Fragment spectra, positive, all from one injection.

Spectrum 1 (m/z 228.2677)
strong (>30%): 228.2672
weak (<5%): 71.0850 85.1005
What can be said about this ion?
Composition C15H34N+; not identified further. Class: Organonitrogen compounds. Confidence 1.00. Elutes at 8.6 min.
Fragment ions: 71.0850 C5H11+; 85.1005 C6H13+; 228.2672 C15H34N+ (precursor)

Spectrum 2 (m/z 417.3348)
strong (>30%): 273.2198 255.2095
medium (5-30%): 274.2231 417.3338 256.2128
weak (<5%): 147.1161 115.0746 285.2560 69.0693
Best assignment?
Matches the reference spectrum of Tigogenin. Formula C27H44O3, ion [M+H]+, structure CC1CCC2(OC1)OC1CC3C4CCC5CC(O)CCC5(C)C4CCC3(C)C1C2C. Elutes at 8.6 min.
Fragment ions: 69.0693 C5H9+; 115.0746 C6H11O2+; 147.1161 C11H15+; 255.2095 C19H27+; 273.2198 C19H29O+; 285.2560 C21H33+; 417.3338 C27H45O3+ (precursor)

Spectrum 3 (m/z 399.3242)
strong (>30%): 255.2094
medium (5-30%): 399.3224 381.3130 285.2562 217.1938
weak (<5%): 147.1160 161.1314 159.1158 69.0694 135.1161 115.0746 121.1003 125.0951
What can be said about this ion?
Likely formula C27H42O2 ([M+H]+, ion C27H43O2+). Confidence 0.80. Elutes at 8.6 min.
Possible structures (probability): Tigogenin, CC1CCC2(OC1)OC1CC3C4CCC5CC(O)CCC5(C)C4CCC3(C)C1C2C as [M+H-H2O]+: 7%; CC1CCC2(OC1)OC1CC3C4CCC5C=CCCC5(C)C4CCC3(C)C1C2C as [M+H]+ (in silico): 6%; other: 87%
Fragment ions: 217.1938 C16H25+; 255.2094 C19H27+; 285.2562 C21H33+; 381.3130 C27H41O+ loss of H2O; 399.3224 C27H43O2+ (precursor)

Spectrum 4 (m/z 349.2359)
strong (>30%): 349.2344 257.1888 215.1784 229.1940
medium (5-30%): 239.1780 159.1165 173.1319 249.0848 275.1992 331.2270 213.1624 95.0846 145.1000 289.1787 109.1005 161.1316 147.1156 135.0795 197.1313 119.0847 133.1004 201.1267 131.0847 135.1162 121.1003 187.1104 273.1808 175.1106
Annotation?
Composition C21H33O4+; not identified further. Confidence 1.00. Elutes at 8.7 min.
Fragment ions: 95.0846 C7H11+; 109.1005 C8H13+; 119.0847 C9H11+; 121.1003 C9H13+; 131.0847 C10H11+; 133.1004 C10H13+; 135.0795 C9H11O+; 135.1162 C10H15+; 145.1000 C11H13+; 147.1156 C11H15+; 159.1165 C12H15+; 161.1316 C12H17+; 173.1319 C13H17+; 175.1106 C12H15O+; 187.1104 C13H15O+; 201.1267 C14H17O+; 213.1624 C16H21+; 215.1784 C16H23+; 229.1940 C17H25+; 239.1780 C18H23+; 257.1888 C18H25O+ loss of C3H8O3; 275.1992 C18H27O2+ loss of C3H6O2; 289.1787 C18H25O3+ loss of C3H8O; 349.2344 C21H33O4+ (precursor)

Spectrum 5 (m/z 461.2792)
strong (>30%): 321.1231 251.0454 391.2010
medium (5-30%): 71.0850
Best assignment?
Likely formula C27H41O4P ([M+H]+, ion C27H42O4P+). Confidence 0.94. Elutes at 8.9 min.
Fragment ions: 71.0850 C5H11+; 251.0454 C12H12O4P+; 321.1231 C17H22O4P+; 391.2010 C22H32O4P+ loss of C5H10

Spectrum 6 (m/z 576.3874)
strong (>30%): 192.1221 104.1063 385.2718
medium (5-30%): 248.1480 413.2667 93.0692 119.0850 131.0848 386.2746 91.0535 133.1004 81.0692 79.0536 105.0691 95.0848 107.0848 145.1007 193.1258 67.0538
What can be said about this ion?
Ion formula probably C33H54NO7+. Confidence 0.82. Elutes at 9.0 min.
Fragment ions: 67.0538 C5H7+; 79.0536 C6H7+; 81.0692 C6H9+; 91.0535 C7H7+; 93.0692 C7H9+; 95.0848 C7H11+; 104.1063 C5H14NO+; 105.0691 C8H9+; 107.0848 C8H11+; 119.0850 C9H11+; 131.0848 C10H11+; 133.1004 C10H13+; 145.1007 C11H13+; 192.1221 C8H18NO4+; 248.1480 C11H22NO5+; 385.2718 C25H37O3+; 413.2667 C26H37O4+

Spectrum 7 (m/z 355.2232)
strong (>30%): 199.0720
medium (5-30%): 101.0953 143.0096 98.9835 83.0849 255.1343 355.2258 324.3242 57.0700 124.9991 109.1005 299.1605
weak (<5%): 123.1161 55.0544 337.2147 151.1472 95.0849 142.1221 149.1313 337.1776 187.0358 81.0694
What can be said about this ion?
Likely formula C16H35O6P ([M+H]+, ion C16H36O6P+). Class: Organic phosphoric acids and derivatives. Confidence 0.96. Elutes at 9.5 min.
Possible structures for C16H35O6P [M+H]+ (probability): CCCCOCCOP(=O)(OCCCC)OCCOCCCC (in silico): 22%; other: 78%
Fragment ions: 55.0544 C4H7+; 57.0700 C4H9+; 83.0849 C6H11+; 98.9835 H4O4P+; 101.0953 C6H13O+; 109.1005 C8H13+; 123.1161 C9H15+; 124.9991 C2H6O4P+; 143.0096 C2H8O5P+; 199.0720 C6H16O5P+; 255.1343 C10H24O5P+; 299.1605 C12H28O6P+ loss of C4H8; 355.2258 C16H36O6P+ (precursor)

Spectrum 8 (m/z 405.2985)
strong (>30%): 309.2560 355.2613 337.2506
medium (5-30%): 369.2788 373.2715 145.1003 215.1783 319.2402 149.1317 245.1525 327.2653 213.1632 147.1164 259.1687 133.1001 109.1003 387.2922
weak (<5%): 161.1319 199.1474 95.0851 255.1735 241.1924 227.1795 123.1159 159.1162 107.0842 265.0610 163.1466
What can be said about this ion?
methyl (3alpha)-3-hydroxy-12-oxocholan-24-oate, C25H40O4, [M+H]+, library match (level 2). SMILES COC(=O)CCC(C)C1CCC2C3CCC4CC(O)CCC4(C)C3CC(=O)C12C. Elutes at 9.5 min.
Fragment ions: 95.0851 C7H11+; 107.0842 C8H11+; 109.1003 C8H13+; 133.1001 C10H13+; 145.1003 C11H13+; 147.1164 C11H15+; 149.1317 C11H17+; 159.1162 C12H15+; 161.1319 C12H17+; 163.1466 C12H19+; 199.1474 C15H19+; 213.1632 C16H21+; 215.1783 C16H23+; 245.1525 C16H21O2+; 259.1687 C17H23O2+; 309.2560 C23H33+ loss of C2H8O4; 319.2402 C24H31+ loss of CH10O4; 327.2653 C23H35O+ loss of C2H6O3; 337.2506 C24H33O+ loss of CH8O3; 355.2613 C24H35O2+ loss of CH6O2; 373.2715 C24H37O3+ loss of CH4O

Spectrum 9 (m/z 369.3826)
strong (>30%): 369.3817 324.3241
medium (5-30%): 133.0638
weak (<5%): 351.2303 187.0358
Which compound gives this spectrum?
Likely formula C23H48N2O ([M+H]+, ion C23H49N2O+). Confidence 0.95. Elutes at 9.5 min.
Possible structures for C23H48N2O [M+H]+ (probability): Stearamidopropyl dimethylamine, CCCCCCCCCCCCCCCCCC(=O)NCCCN(C)C: 46%; N-[3-(dimethylamino)propyl]-16-methylheptadecanamide, CC(C)CCCCCCCCCCCCCCC(=O)NCCCN(C)C: 17%; N-[1-(dimethylamino)propan-2-yl]octadecanamide, CCCCCCCCCCCCCCCCCC(=O)NC(C)CN(C)C: 5%; other: 32%
Fragment ions: 324.3241 C21H42NO+ loss of C2H7N; 369.3817 C23H49N2O+ (precursor)

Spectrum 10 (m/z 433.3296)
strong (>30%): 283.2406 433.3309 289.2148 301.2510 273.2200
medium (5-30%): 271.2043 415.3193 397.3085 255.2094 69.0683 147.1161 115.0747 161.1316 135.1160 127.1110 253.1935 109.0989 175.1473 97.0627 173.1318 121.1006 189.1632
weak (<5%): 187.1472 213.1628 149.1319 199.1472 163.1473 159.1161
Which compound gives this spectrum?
Composition C27H45O4+; not identified further. Confidence 1.00. Elutes at 9.6 min.
Fragment ions: 115.0747 C6H11O2+; 121.1006 C9H13+; 127.1110 C8H15O+; 135.1160 C10H15+; 147.1161 C11H15+; 149.1319 C11H17+; 161.1316 C12H17+; 173.1318 C13H17+; 175.1473 C13H19+; 187.1472 C14H19+; 189.1632 C14H21+; 199.1472 C15H19+; 213.1628 C16H21+; 255.2094 C19H27+; 271.2043 C19H27O+; 273.2200 C19H29O+; 283.2406 C21H31+; 289.2148 C19H29O2+; 301.2510 C21H33O+; 397.3085 C27H41O2+ loss of 2 H2O; 415.3193 C27H43O3+ loss of H2O; 433.3309 C27H45O4+ (precursor)

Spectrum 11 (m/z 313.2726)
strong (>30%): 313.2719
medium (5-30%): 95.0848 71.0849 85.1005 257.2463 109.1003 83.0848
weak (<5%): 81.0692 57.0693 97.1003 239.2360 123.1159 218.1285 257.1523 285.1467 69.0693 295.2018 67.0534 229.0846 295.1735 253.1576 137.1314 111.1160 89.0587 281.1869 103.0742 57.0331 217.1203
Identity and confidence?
Composition C19H37O3+; not identified further. Confidence 1.00. Elutes at 9.6 min.
Fragment ions: 57.0331 C3H5O+; 57.0693 C4H9+; 67.0534 C5H7+; 69.0693 C5H9+; 71.0849 C5H11+; 81.0692 C6H9+; 83.0848 C6H11+; 85.1005 C6H13+; 95.0848 C7H11+; 97.1003 C7H13+; 103.0742 C5H11O2+; 109.1003 C8H13+; 111.1160 C8H15+; 123.1159 C9H15+; 137.1314 C10H17+; 239.2360 C16H31O+ loss of C3H6O2; 257.2463 C16H33O2+ loss of C3H4O; 313.2719 C19H37O3+ (precursor)

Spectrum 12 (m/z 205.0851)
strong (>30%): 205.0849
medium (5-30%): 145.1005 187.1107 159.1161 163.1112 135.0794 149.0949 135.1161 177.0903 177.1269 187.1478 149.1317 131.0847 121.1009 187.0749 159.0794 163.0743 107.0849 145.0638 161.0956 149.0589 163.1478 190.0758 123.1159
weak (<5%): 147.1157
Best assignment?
Composition C12H13O3+; not identified further. Confidence 0.99. Elutes at 9.7 min.
Fragment ions: 107.0849 C8H11+ loss of C4H2O3; 121.1009 C9H13+ loss of C3O3; 131.0847 C10H11+ loss of C2H2O3; 135.0794 C9H11O+ loss of C3H2O2; 145.0638 C10H9O+ loss of C2H4O2; 149.0589 C9H9O2+ loss of C3H4O; 149.0949 C10H13O+ loss of C2O2; 159.0794 C11H11O+ loss of CH2O2; 161.0956 C11H13O+ loss of CO2; 163.0743 C10H11O2+ loss of C2H2O; 177.0903 C11H13O2+ loss of CO; 187.0749 C12H11O2+ loss of H2O; 205.0849 C12H13O3+ (precursor)

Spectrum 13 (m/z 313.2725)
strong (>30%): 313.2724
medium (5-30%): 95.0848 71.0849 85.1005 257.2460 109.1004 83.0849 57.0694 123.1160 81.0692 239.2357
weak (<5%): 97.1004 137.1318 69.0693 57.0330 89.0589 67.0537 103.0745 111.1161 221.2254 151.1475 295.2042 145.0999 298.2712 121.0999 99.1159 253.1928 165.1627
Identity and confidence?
Composition C19H37O3+; not identified further. Class: Glycerolipids. Confidence 1.00. Elutes at 10.3 min.
Fragment ions: 57.0330 C3H5O+; 57.0694 C4H9+; 67.0537 C5H7+; 69.0693 C5H9+; 71.0849 C5H11+; 81.0692 C6H9+; 83.0849 C6H11+; 85.1005 C6H13+; 95.0848 C7H11+; 97.1004 C7H13+; 99.1159 C7H15+; 103.0745 C5H11O2+; 109.1004 C8H13+; 111.1161 C8H15+; 121.0999 C9H13+; 123.1160 C9H15+; 137.1318 C10H17+; 145.0999 C11H13+; 151.1475 C11H19+; 165.1627 C12H21+; 221.2254 C16H29+ loss of C3H8O3; 239.2357 C16H31O+ loss of C3H6O2; 257.2460 C16H33O2+ loss of C3H4O; 313.2724 C19H37O3+ (precursor)

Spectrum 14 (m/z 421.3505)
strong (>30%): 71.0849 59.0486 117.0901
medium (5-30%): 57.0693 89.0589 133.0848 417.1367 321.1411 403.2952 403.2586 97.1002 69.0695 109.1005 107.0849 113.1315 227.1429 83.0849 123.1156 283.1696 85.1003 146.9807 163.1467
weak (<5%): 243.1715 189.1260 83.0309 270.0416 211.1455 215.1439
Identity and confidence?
Likely formula C23H48O6 ([M+H]+, ion C23H49O6+). Confidence 0.93. Elutes at 10.4 min.
Possible structures for C23H48O6 [M+H]+ (probability): CCCCCCCCOCC(C)OCC(C)OCC(C)OCC(C)OCC(C)O (in silico): 8%; CCCCCCCCOC(C)COC(C)COC(C)COC(C)COC(C)CO: 6%; CCCCC(CC)COCC(C)OCC(C)OCC(C)OCC(C)OCC(C)O (in silico): 6%; CCCCC(CC)COC(C)COC(C)COC(C)COC(C)COC(C)CO: 3%; other: 77%
Fragment ions: 57.0693 C4H9+; 59.0486 C3H7O+; 69.0695 C5H9+; 71.0849 C5H11+; 83.0849 C6H11+; 85.1003 C6H13+; 97.1002 C7H13+; 107.0849 C8H11+; 109.1005 C8H13+; 113.1315 C8H17+; 117.0901 C6H13O2+; 123.1156 C9H15+; 163.1467 C12H19+; 189.1260 C13H17O+

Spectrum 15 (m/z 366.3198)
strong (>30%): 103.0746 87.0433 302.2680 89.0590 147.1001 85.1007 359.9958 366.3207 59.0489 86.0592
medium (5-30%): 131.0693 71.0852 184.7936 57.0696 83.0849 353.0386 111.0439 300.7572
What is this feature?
Composition C19H44NO5+; not identified further. Class: Organooxygen compounds. Confidence 0.96. Elutes at 10.5 min.
Fragment ions: 57.0696 C4H9+; 59.0489 C3H7O+; 71.0852 C5H11+; 83.0849 C6H11+; 85.1007 C6H13+; 87.0433 C4H7O2+; 103.0746 C5H11O2+; 111.0439 C6H7O2+; 131.0693 C6H11O3+; 147.1001 C7H15O3+; 302.2680 C17H36NO3+ loss of C2H8O2; 366.3207 C19H44NO5+ (precursor)

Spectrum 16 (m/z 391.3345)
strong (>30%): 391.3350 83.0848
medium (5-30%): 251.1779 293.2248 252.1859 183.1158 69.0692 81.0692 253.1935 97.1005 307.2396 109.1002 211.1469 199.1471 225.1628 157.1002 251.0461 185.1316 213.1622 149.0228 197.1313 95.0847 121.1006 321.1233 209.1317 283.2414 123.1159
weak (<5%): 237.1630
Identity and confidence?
Composition C29H43+; not identified further. Confidence 0.99. Elutes at 10.9 min.
Possible structures for C29H46O2 [M+H-2H2O]+ (probability): CCC(C=CC(C)C1CC=C2C3=C(CCC21C)C1(C)CCC(O)CC1(O)CC3)C(C)C: 10%; other: 90%
Fragment ions: 69.0692 C5H9+; 81.0692 C6H9+; 83.0848 C6H11+; 95.0847 C7H11+; 97.1005 C7H13+; 109.1002 C8H13+; 121.1006 C9H13+; 123.1159 C9H15+; 157.1002 C12H13+; 183.1158 C14H15+; 185.1316 C14H17+; 197.1313 C15H17+; 199.1471 C15H19+; 209.1317 C16H17+; 211.1469 C16H19+; 213.1622 C16H21+; 225.1628 C17H21+; 237.1630 C18H21+; 251.1779 C19H23+; 252.1859 C19H24+•; 253.1935 C19H25+; 293.2248 C22H29+ loss of C7H14; 307.2396 C23H31+ loss of C6H12; 391.3350 C29H43+ (precursor)

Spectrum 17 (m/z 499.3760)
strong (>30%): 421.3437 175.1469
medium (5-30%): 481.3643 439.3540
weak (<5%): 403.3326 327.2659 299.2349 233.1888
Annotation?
Composition C32H51O4+; not identified further. Confidence 1.00. Elutes at 11.2 min.
Fragment ions: 175.1469 C13H19+; 327.2659 C23H35O+; 403.3326 C30H43+ loss of C2H8O4; 421.3437 C30H45O+ loss of C2H6O3; 439.3540 C30H47O2+ loss of C2H4O2; 481.3643 C32H49O3+ loss of H2O

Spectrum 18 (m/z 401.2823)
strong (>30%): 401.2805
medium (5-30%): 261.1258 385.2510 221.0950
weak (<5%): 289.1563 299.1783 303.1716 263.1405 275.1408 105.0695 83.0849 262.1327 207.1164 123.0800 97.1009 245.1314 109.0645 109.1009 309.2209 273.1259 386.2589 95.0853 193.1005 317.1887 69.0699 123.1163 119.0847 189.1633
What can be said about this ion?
Level 4: C29H37O+. Elutes at 11.5 min.
Fragment ions: 69.0699 C5H9+; 83.0849 C6H11+; 95.0853 C7H11+; 97.1009 C7H13+; 105.0695 C8H9+; 109.0645 C7H9O+; 109.1009 C8H13+; 119.0847 C9H11+; 123.0800 C8H11O+; 123.1163 C9H15+; 189.1633 C14H21+; 193.1005 C15H13+; 207.1164 C16H15+; 221.0950 C16H13O+; 245.1314 C19H17+; 261.1258 C19H17O+; 262.1327 C19H18O+•; 263.1405 C19H19O+; 273.1259 C20H17O+; 275.1408 C20H19O+; 289.1563 C21H21O+; 299.1783 C23H23+; 303.1716 C22H23O+ loss of C7H14; 317.1887 C23H25O+ loss of C6H12; 385.2510 C28H33O+ loss of CH4; 386.2589 C28H34O+•; 401.2805 C29H37O+ (precursor)

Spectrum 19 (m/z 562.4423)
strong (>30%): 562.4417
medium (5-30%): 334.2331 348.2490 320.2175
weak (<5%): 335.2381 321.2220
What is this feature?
Likely formula C32H61NO5 ([M+Na]+, ion C32H61NNaO5+). Confidence 0.98. Elutes at 12.8 min.
Possible structures for C32H61NO5 [M+Na]+ (probability): 2-(8-tetradecanoyloxyhexadecanoylamino)acetic acid, CCCCCCCCCCCCCC(=O)OC(CCCCCCCC)CCCCCCC(=O)NCC(=O)O: 14%; CC(C)CCCCCCCCCCC(=O)OC(CCCCCCCCCCC(C)C)CC(=O)NCC(=O)O: 7%; CCCCCCCCCCCCCC(=O)OC(CCCCCCCCCCCCC)CC(=O)NCC(=O)O (in silico): 6%; other: 73%
Fragment ions: 320.2175 C17H31NNaO3+; 334.2331 C18H33NNaO3+; 348.2490 C19H35NNaO3+; 562.4417 C32H61NNaO5+ (precursor)

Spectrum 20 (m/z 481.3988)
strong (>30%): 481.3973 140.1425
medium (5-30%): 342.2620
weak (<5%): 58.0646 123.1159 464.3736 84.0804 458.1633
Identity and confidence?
Likely formula C28H52N2O4 ([M+H]+, ion C28H53N2O4+). Confidence 0.98. Elutes at 14.0 min.
Possible structures for C28H52N2O4 [M+H]+ (probability): Bis(2,2,6,6-tetramethyl-4-piperidyl)sebacate, CC1(C)CC(OC(=O)CCCCCCCCC(=O)OC2CC(C)(C)NC(C)(C)C2)CC(C)(C)N1: 30%; CCCCCCCC(C(=O)OC1CC(C)(C)NC(C)(C)C1)C(=O)OC1CC(C)(C)NC(C)(C)C1: 4%; other: 66%
Fragment ions: 58.0646 C3H8N+; 84.0804 C5H10N+; 123.1159 C9H15+; 140.1425 C9H18N+; 342.2620 C19H36NO4+; 481.3973 C28H53N2O4+ (precursor)

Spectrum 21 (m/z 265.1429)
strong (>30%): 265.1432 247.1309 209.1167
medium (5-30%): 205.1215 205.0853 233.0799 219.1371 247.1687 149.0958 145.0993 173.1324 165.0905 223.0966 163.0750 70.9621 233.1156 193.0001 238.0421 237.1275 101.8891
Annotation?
Composition C15H21O4+; not identified further. Confidence 0.98. Elutes at 15.1 min.
Fragment ions: 145.0993 C11H13+; 149.0958 C10H13O+; 163.0750 C10H11O2+; 165.0905 C10H13O2+; 173.1324 C13H17+ loss of C2H4O4; 205.0853 C12H13O3+ loss of C3H8O; 205.1215 C13H17O2+ loss of C2H4O2; 209.1167 C12H17O3+ loss of C3H4O; 219.1371 C14H19O2+ loss of CH2O2; 233.1156 C14H17O3+ loss of CH4O; 247.1309 C15H19O3+ loss of H2O; 265.1432 C15H21O4+ (precursor)

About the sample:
Source given for the study: environmental samples
Instrument: LTQ Orbitrap Elite
Material: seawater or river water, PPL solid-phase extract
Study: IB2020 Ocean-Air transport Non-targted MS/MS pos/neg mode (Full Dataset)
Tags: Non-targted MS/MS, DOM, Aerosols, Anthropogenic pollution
